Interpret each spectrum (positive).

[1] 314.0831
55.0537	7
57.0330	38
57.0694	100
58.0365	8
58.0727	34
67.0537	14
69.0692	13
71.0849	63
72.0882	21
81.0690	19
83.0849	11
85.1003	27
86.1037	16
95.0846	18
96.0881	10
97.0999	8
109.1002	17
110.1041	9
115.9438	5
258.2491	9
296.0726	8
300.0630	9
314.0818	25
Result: Composition C11H17NNaO8+; not identified further. This ion alone may not settle the call. It comes off at 1.3 min.
Assigned peaks: 55.0537: C4H7+; 57.0330: C3H5O+; 57.0694: C4H9+; 67.0537: C5H7+; 69.0692: C5H9+; 71.0849: C5H11+; 81.0690: C6H9+; 83.0849: C6H11+; 85.1003: C6H13+; 95.0846: C7H11+; 97.0999: C7H13+; 109.1002: C8H13+; 296.0726: C11H15NNaO7+ loss of H2O; 314.0818: precursor

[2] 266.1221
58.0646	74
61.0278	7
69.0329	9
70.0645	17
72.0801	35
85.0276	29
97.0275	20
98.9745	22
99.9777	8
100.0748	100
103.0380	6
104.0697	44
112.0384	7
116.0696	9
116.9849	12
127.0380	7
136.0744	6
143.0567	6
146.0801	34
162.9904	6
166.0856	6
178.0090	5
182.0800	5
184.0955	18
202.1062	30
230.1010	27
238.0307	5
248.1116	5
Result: Composition C10H20NO7+; not identified further. It comes off at 1.4 min.
Assigned peaks: 58.0646: C3H8N+; 61.0278: C2H5O2+; 69.0329: C4H5O+ loss of C6H15NO6; 70.0645: C4H8N+ loss of C6H12O7; 72.0801: C4H10N+ loss of C6H10O7; 85.0276: C4H5O2+ loss of C6H15NO5; 97.0275: C5H5O2+ loss of C5H15NO5; 100.0748: C5H10NO+ loss of C5H10O6; 103.0380: C4H7O3+ loss of C6H13NO4; 104.0697: C4H10NO2+ loss of C6H10O5; 112.0384: C5H6NO2+ loss of C5H14O5; 116.0696: C5H10NO2+ loss of C5H10O5; 127.0380: C6H7O3+ loss of C4H13NO4; 136.0744: C8H10NO+ loss of C2H10O6; 146.0801: C6H12NO3+ loss of C4H8O4; 166.0856: C9H12NO2+ loss of CH8O5; 182.0800: C9H12NO3+ loss of CH8O4; 184.0955: C9H14NO3+ loss of CH6O4; 202.1062: C9H16NO4+ loss of CH2O2 + H2O; 230.1010: C10H16NO5+ loss of 2 H2O; 248.1116: C10H18NO6+ loss of H2O

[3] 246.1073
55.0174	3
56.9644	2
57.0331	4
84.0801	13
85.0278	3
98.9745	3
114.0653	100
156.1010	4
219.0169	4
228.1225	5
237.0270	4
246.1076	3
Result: Likely formula C9H15N3O5 ([M+H]+, ion C9H16N3O5+). It comes off at 1.4 min.
Assigned peaks: 84.0801: C5H10N+ loss of C4H6N2O5; 114.0653: C4H8N3O+ loss of C5H8O4; 246.1076: precursor

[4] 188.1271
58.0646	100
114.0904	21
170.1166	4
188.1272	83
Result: Composition C9H18NO3+; not identified further. It comes off at 1.5 min.
Assigned peaks: 58.0646: C3H8N+ loss of C6H10O3; 114.0904: C6H12NO+ loss of C3H6O2; 170.1166: C9H16NO2+ loss of H2O; 188.1272: precursor

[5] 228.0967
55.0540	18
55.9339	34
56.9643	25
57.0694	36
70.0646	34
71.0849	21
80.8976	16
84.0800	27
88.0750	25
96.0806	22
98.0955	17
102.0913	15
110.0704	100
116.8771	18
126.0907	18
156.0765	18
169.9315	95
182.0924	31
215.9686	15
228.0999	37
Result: Composition C9H14N3O4+; not identified further. This ion alone may not settle the call. It comes off at 1.5 min.
Assigned peaks: 55.0540: C4H7+ loss of C5H7N3O4; 57.0694: C4H9+ loss of C5H5N3O4; 70.0646: C4H8N+ loss of C5H6N2O4; 71.0849: C5H11+ loss of C4H3N3O4; 84.0800: C5H10N+ loss of C4H4N2O4; 88.0750: C4H10NO+ loss of C5H4N2O3; 96.0806: C6H10N+ loss of C3H4N2O4; 98.0955: C6H12N+ loss of C3H2N2O4; 102.0913: C5H12NO+ loss of C4H2N2O3; 110.0704: C5H8N3+ loss of C4H6O4; 126.0907: C7H12NO+ loss of C2H2N2O3; 156.0765: C6H10N3O2+ loss of C3H4O2

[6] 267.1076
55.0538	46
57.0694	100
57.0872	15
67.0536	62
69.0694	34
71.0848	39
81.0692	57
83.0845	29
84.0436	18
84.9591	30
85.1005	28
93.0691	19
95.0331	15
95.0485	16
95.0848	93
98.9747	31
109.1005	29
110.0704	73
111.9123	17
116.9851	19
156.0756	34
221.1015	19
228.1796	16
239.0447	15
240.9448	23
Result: Likely formula C11H14N4O4 ([M+H]+, ion C11H15N4O4+). Likely class: Carboxylic acids and derivatives. It comes off at 1.5 min.
Assigned peaks: 55.0538: C4H7+; 57.0694: C4H9+; 67.0536: C5H7+; 69.0694: C5H9+ loss of C6H6N4O4; 71.0848: C5H11+ loss of C6H4N4O4; 81.0692: C6H9+ loss of C5H6N4O4; 83.0845: C6H11+ loss of C5H4N4O4; 84.0436: C4H6NO+ loss of C7H9N3O3; 93.0691: C7H9+ loss of C4H6N4O4; 95.0331: C2H7O4+ loss of C9H8N4; 95.0485: C6H7O+ loss of C5H8N4O3; 95.0848: C7H11+ loss of C4H4N4O4; 109.1005: C8H13+ loss of C3H2N4O4; 110.0704: C5H8N3+ loss of C6H7NO4; 156.0756: C6H10N3O2+ loss of C5H5NO2; 221.1015: C10H13N4O2+ loss of CH2O2
Chance of each structure for C11H14N4O4 [M+H]+: O=C1CCC(C(=O)NC(Cc2cnc[nH]2)C(=O)O)N1: 0.10; something else: 0.90

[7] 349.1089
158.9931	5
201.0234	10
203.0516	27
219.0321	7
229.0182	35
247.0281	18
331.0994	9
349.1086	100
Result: Likely formula C12H22O10 ([M+Na]+, ion C12H22NaO10+). It comes off at 1.7 min.
Assigned peaks: 201.0234: C4H9O9+ loss of C8H13NaO; 203.0516: C6H12NaO6+ loss of C6H10O4; 219.0321: C4H11O10+ loss of C8H11Na; 229.0182: C5H9O10+ loss of C7H13Na; 349.1086: precursor
Chance of each structure for C12H22O10 [M+Na]+: Neohesperidose, CC1OC(OC2C(O)OC(CO)C(O)C2O)C(O)C(O)C1O: 0.25; beta-Fucp-(1->3)-Glcp, CC1OC(OC2C(O)C(O)OC(CO)C2O)C(O)C(O)C1O: 0.13; Robinose, CC1OC(OCC2OC(O)C(O)C(O)C2O)C(O)C(O)C1O: 0.05; 3-O-a-Fucopyranosyl-glucose, CC1OC(OC(C(O)C=O)C(O)C(O)CO)C(O)C(O)C1O: 0.05; beta-Glcp-(1->3)-Fucp, CC1OC(O)C(O)C(OC2OC(CO)C(O)C(O)C2O)C1O: 0.04; something else: 0.48

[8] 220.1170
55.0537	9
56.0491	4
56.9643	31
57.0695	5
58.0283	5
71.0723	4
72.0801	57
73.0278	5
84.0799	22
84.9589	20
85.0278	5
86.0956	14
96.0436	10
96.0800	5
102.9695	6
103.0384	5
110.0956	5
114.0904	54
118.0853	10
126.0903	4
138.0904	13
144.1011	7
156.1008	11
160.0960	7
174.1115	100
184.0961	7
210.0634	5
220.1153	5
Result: Likely formula C9H17NO5 ([M+H]+, ion C9H18NO5+). It comes off at 1.9 min.
Assigned peaks: 55.0537: C4H7+ loss of C5H11NO5; 56.0491: C3H6N+ loss of C6H12O5; 57.0695: C4H9+ loss of C5H9NO5; 58.0283: C2H4NO+ loss of C7H14O4; 72.0801: C4H10N+ loss of C5H8O5; 73.0278: C3H5O2+ loss of C6H13NO3; 84.0799: C5H10N+ loss of C4H8O5; 85.0278: C4H5O2+ loss of C5H13NO3; 86.0956: C5H12N+ loss of C4H6O5; 96.0436: C5H6NO+ loss of C4H12O4; 96.0800: C6H10N+ loss of C3H8O5; 103.0384: C4H7O3+ loss of C5H11NO2; 110.0956: C7H12N+ loss of C2H6O5; 114.0904: C6H12NO+ loss of C3H6O4; 118.0853: C5H12NO2+ loss of C4H6O3; 126.0903: C7H12NO+ loss of C2H6O4; 138.0904: C8H12NO+ loss of CH6O4; 144.1011: C7H14NO2+ loss of C2H4O3; 156.1008: C8H14NO2+ loss of CH2O2 + H2O; 160.0960: C7H14NO3+ loss of C2H4O2; 174.1115: C8H16NO3+ loss of CH2O2; 184.0961: C9H14NO3+ loss of 2 H2O; 220.1153: precursor

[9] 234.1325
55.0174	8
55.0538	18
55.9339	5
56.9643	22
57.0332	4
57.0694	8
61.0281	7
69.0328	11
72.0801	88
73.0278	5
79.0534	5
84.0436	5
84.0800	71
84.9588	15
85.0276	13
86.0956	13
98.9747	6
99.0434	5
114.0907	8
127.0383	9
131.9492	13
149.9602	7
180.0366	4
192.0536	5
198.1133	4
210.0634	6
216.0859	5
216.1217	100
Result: Composition C10H20NO5+; not identified further. It comes off at 2.0 min.
Assigned peaks: 55.0174: C3H3O+ loss of C7H17NO4; 55.0538: C4H7+ loss of C6H13NO5; 57.0332: C3H5O+ loss of C7H15NO4; 57.0694: C4H9+ loss of C6H11NO5; 61.0281: C2H5O2+ loss of C8H15NO3; 69.0328: C4H5O+ loss of C6H15NO4; 72.0801: C4H10N+ loss of C6H10O5; 73.0278: C3H5O2+ loss of C7H15NO3; 79.0534: C6H7+ loss of C4H13NO5; 84.0436: C4H6NO+ loss of C6H14O4; 84.0800: C5H10N+ loss of C5H10O5; 85.0276: C4H5O2+ loss of C6H15NO3; 86.0956: C5H12N+ loss of C5H8O5; 99.0434: C5H7O2+ loss of C5H13NO3; 114.0907: C6H12NO+ loss of C4H8O4; 127.0383: C6H7O3+ loss of C4H13NO2; 216.1217: C10H18NO4+ loss of H2O

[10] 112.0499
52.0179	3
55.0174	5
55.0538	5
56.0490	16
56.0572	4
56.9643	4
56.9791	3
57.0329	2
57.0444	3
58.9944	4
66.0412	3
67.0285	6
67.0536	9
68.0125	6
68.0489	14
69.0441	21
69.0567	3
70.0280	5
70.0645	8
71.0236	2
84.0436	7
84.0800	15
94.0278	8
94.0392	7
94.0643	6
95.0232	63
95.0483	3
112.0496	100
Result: Composition C4H6N3O+; not identified further. Likely class: Diazines. May be an in-source fragment. It comes off at 2.1 min.
Assigned peaks: 52.0179: C3H2N+ loss of CH4N2O; 55.0174: C3H3O+ loss of CH3N3; 56.0490: C3H6N+ loss of CN2O; 57.0444: C2H5N2+ loss of C2HNO; 67.0285: C3H3N2+ loss of CH3NO; 68.0125: C3H2NO+ loss of CH4N2; 69.0441: C3H5N2+ loss of HNCO; 70.0280: C3H4NO+ loss of CH2N2; 94.0392: C4H4N3+ loss of H2O; 95.0232: C4H3N2O+ loss of NH3; 112.0496: precursor

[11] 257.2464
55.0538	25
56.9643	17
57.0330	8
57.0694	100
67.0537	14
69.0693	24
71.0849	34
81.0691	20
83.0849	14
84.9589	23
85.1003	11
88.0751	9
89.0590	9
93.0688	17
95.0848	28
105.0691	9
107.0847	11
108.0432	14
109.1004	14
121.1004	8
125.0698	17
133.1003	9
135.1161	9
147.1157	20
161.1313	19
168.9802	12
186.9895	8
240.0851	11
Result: Composition C16H33O2+; not identified further. It comes off at 2.1 min.
Assigned peaks: 55.0538: C4H7+; 57.0330: C3H5O+; 57.0694: C4H9+; 67.0537: C5H7+ loss of C11H26O2; 69.0693: C5H9+ loss of C11H24O2; 71.0849: C5H11+ loss of C11H22O2; 81.0691: C6H9+ loss of C10H24O2; 83.0849: C6H11+ loss of C10H22O2; 85.1003: C6H13+ loss of C10H20O2; 93.0688: C7H9+ loss of C9H24O2; 95.0848: C7H11+ loss of C9H22O2; 107.0847: C8H11+ loss of C8H22O2; 109.1004: C8H13+ loss of C8H20O2; 121.1004: C9H13+ loss of C7H20O2; 135.1161: C10H15+ loss of C6H18O2
Chance of each structure for C16H32O2 [M+H]+: Palmitic acid, CCCCCCCCCCCCCCCC(=O)O: 0.07; something else: 0.93

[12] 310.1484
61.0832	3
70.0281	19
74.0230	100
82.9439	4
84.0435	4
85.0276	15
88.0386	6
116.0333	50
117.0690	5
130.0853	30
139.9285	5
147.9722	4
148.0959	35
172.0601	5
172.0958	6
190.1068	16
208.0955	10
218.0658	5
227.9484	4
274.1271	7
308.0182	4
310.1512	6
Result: Likely formula C12H23NO8 ([M+H]+, ion C12H24NO8+). It comes off at 2.3 min.
Assigned peaks: 70.0281: C3H4NO+; 74.0230: C2H4NO2+; 84.0435: C4H6NO+; 85.0276: C4H5O2+; 88.0386: C3H6NO2+; 116.0333: C4H6NO3+ loss of C8H18O5; 117.0690: C9H9+ loss of C3H15NO8; 130.0853: C6H12NO2+ loss of C6H12O6; 148.0959: C6H14NO3+ loss of C6H10O5; 172.0958: C8H14NO3+ loss of C4H10O5; 190.1068: C8H16NO4+ loss of C4H8O4; 208.0955: C11H14NO3+ loss of CH10O5; 274.1271: C12H20NO6+ loss of 2 H2O

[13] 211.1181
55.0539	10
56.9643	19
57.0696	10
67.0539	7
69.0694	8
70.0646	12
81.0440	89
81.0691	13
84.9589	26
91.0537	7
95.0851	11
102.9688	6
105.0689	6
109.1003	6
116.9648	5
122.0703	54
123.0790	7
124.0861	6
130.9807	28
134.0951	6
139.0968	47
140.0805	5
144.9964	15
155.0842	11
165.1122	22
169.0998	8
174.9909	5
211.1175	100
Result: Likely formula C9H14N4O2 ([M+H]+, ion C9H15N4O2+). It comes off at 2.6 min.
Assigned peaks: 55.0539: C4H7+ loss of C5H8N4O2; 57.0696: C4H9+ loss of C5H6N4O2; 67.0539: C5H7+ loss of C4H8N4O2; 69.0694: C5H9+ loss of C4H6N4O2; 70.0646: C4H8N+ loss of C5H7N3O2; 81.0440: C4H5N2+ loss of C5H10N2O2; 81.0691: C6H9+ loss of C3H6N4O2; 91.0537: C7H7+ loss of C2H8N4O2; 95.0851: C7H11+ loss of C2H4N4O2; 122.0703: C6H8N3+ loss of C3H7NO2; 124.0861: C6H10N3+ loss of C3H5NO2; 139.0968: C6H11N4+ loss of C3H4O2; 140.0805: C6H10N3O+ loss of C3H5NO; 165.1122: C8H13N4+ loss of CH2O2; 211.1175: precursor
Chance of each structure for C9H14N4O2 [M+H]+: Cc1ncc(CNC(=O)C(C)O)c(N)n1 (in silico): 0.18; something else: 0.82

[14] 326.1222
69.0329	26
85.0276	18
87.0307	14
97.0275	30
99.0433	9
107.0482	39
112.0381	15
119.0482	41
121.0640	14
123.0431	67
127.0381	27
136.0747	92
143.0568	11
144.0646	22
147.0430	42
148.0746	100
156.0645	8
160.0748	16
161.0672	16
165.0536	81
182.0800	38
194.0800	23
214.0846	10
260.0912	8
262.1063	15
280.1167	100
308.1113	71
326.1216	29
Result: Composition C15H20NO7+; not identified further. Likely class: Carboxylic acids and derivatives. It comes off at 3.3 min.
Assigned peaks: 69.0329: C4H5O+; 85.0276: C4H5O2+; 97.0275: C5H5O2+; 99.0433: C5H7O2+; 107.0482: C7H7O+; 112.0381: C5H6NO2+; 119.0482: C8H7O+; 121.0640: C8H9O+; 123.0431: C7H7O2+; 127.0381: C6H7O3+ loss of C9H13NO4; 136.0747: C8H10NO+ loss of C7H10O6; 144.0646: C6H10NO3+ loss of C9H10O4; 147.0430: C9H7O2+ loss of C6H13NO5; 148.0746: C9H10NO+ loss of C6H10O6; 156.0645: C7H10NO3+ loss of C8H10O4; 160.0748: C10H10NO+ loss of C5H10O6; 165.0536: C9H9O3+ loss of C6H11NO4; 182.0800: C9H12NO3+ loss of C6H8O4; 194.0800: C10H12NO3+ loss of C5H8O4; 214.0846: C13H12NO2+ loss of C2H8O5; 262.1063: C14H16NO4+ loss of CH2O2 + H2O; 280.1167: C14H18NO5+ loss of CH2O2; 308.1113: C15H18NO6+ loss of H2O; 326.1216: precursor

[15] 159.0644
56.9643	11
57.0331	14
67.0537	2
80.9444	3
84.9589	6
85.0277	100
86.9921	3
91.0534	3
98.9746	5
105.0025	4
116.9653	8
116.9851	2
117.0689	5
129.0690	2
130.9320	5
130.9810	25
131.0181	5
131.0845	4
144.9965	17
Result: Likely formula C7H10O4 ([M+H]+, ion C7H11O4+). It comes off at 3.6 min.
Assigned peaks: 57.0331: C3H5O+ loss of C4H6O3; 85.0277: C4H5O2+ loss of C3H6O2

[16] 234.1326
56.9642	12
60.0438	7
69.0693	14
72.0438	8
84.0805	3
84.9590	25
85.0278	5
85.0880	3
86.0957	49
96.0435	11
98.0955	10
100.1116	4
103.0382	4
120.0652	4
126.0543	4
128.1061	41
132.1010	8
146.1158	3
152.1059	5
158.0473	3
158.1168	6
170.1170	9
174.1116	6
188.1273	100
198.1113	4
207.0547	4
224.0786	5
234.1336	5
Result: Likely formula C10H19NO5 ([M+H]+, ion C10H20NO5+). Likely class: Carboxylic acids and derivatives. It comes off at 3.7 min.
Assigned peaks: 60.0438: C2H6NO+ loss of C8H14O4; 69.0693: C5H9+ loss of C5H11NO5; 72.0438: C3H6NO+ loss of C7H14O4; 85.0278: C4H5O2+ loss of C6H15NO3; 86.0957: C5H12N+ loss of C5H8O5; 96.0435: C5H6NO+ loss of C5H14O4; 98.0955: C6H12N+ loss of C4H8O5; 103.0382: C4H7O3+ loss of C6H13NO2; 120.0652: C4H10NO3+ loss of C6H10O2; 126.0543: C6H8NO2+ loss of C4H12O3; 128.1061: C7H14NO+ loss of C3H6O4; 132.1010: C6H14NO2+ loss of C4H6O3; 152.1059: C9H14NO+ loss of CH6O4; 158.1168: C8H16NO2+ loss of C2H4O3; 170.1170: C9H16NO2+ loss of CH2O2 + H2O; 174.1116: C8H16NO3+ loss of C2H4O2; 188.1273: C9H18NO3+ loss of CH2O2; 198.1113: C10H16NO3+ loss of 2 H2O; 234.1336: precursor

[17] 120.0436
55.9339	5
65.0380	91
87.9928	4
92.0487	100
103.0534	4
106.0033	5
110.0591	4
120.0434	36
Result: Composition C7H6NO+; not identified further. May be an in-source fragment. It comes off at 4.5 min.
Assigned peaks: 65.0380: C5H5+ loss of C2HNO; 92.0487: C6H6N+ loss of CO; 120.0434: precursor

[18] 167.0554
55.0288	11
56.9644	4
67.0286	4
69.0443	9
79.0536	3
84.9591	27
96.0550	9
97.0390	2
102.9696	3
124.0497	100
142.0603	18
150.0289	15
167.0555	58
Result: Composition C6H7N4O2+; not identified further. Likely class: Imidazopyrimidines. It comes off at 4.6 min.
Assigned peaks: 55.0288: C2H3N2+ loss of C4H4N2O2; 69.0443: C3H5N2+ loss of C3H2N2O2; 96.0550: C4H6N3+ loss of C2HNO2; 124.0497: C5H6N3O+ loss of HNCO; 150.0289: C6H4N3O2+ loss of NH3; 167.0555: precursor

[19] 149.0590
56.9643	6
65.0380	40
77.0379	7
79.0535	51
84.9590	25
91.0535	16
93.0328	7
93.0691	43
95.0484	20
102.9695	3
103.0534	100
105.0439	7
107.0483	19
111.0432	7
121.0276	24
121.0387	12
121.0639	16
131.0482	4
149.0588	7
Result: Composition C9H9O2+; not identified further. It comes off at 5.0 min.
Assigned peaks: 65.0380: C5H5+ loss of C4H4O2; 77.0379: C6H5+ loss of C3H4O2; 79.0535: C6H7+ loss of C3H2O2; 91.0535: C7H7+ loss of C2H2O2; 93.0328: C6H5O+ loss of C3H4O; 93.0691: C7H9+ loss of C2O2; 95.0484: C6H7O+ loss of C3H2O; 103.0534: C8H7+ loss of CH2O2; 107.0483: C7H7O+ loss of C2H2O; 111.0432: C6H7O2+ loss of C3H2; 121.0276: C7H5O2+ loss of C2H4; 121.0639: C8H9O+ loss of CO; 131.0482: C9H7O+ loss of H2O; 149.0588: precursor

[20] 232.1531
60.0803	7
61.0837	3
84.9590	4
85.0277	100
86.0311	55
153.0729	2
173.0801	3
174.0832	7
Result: CAR 4:0, C11H21NO4, [M+H]+ (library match). Belongs to acylcarnitine. It comes off at 5.1 min.
Assigned peaks: 60.0803: C3H10N+ loss of C8H12O4; 85.0277: C4H5O2+ loss of C7H17NO2; 173.0801: C8H13O4+ loss of C3H9N

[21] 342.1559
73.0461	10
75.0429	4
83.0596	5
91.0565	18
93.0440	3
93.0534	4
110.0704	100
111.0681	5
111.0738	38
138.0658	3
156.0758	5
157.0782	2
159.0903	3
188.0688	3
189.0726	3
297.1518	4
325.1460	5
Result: Composition C17H20N5O3+; not identified further. Likely class: Carboxylic acids and derivatives. It comes off at 5.3 min.
Assigned peaks: 83.0596: C4H7N2+; 93.0534: C3H9O3+; 110.0704: C5H8N3+; 156.0758: C6H10N3O2+ loss of C11H10N2O

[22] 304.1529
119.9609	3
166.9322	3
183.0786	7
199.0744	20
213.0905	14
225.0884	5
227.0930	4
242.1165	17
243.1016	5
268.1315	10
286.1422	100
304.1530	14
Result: Likely formula C17H21NO4 ([M+H]+, ion C17H22NO4+). Likely class: Phenanthrenes and derivatives. It comes off at 6.1 min.
Assigned peaks: 183.0786: C13H11O+ loss of C4H11NO3; 199.0744: C13H11O2+ loss of C4H11NO2; 225.0884: C15H13O2+ loss of C2H9NO2; 242.1165: C15H16NO2+ loss of C2H6O2; 268.1315: C17H18NO2+ loss of 2 H2O; 286.1422: C17H20NO3+ loss of H2O; 304.1530: precursor
Chance of each structure for C17H21NO4 [M+H]+: nor-6-Oxycodol, COc1ccc2c3c1OC1C(O)CCC4(O)C(C2)NCCC314: 0.38; Hydromorphinol, CN1CCC23c4c5ccc(O)c4OC2C(O)CCC3(O)C1C5: 0.11; COc1ccc2c(c1O)C13CCNC(C2)C1(O)CCC(=O)C3: 0.07; something else: 0.44

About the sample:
Source: Homo sapiens
MS platform: Orbitrap Fusion Lumos
Study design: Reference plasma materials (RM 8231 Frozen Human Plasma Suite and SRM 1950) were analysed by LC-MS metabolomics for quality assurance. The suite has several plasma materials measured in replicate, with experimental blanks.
Sample: method: C18 HSS T3, positive mode; material: plasma (NIST RM 8231 suite); group: suite 1 material A; extract: cold ethanol protein precipitation
Dataset: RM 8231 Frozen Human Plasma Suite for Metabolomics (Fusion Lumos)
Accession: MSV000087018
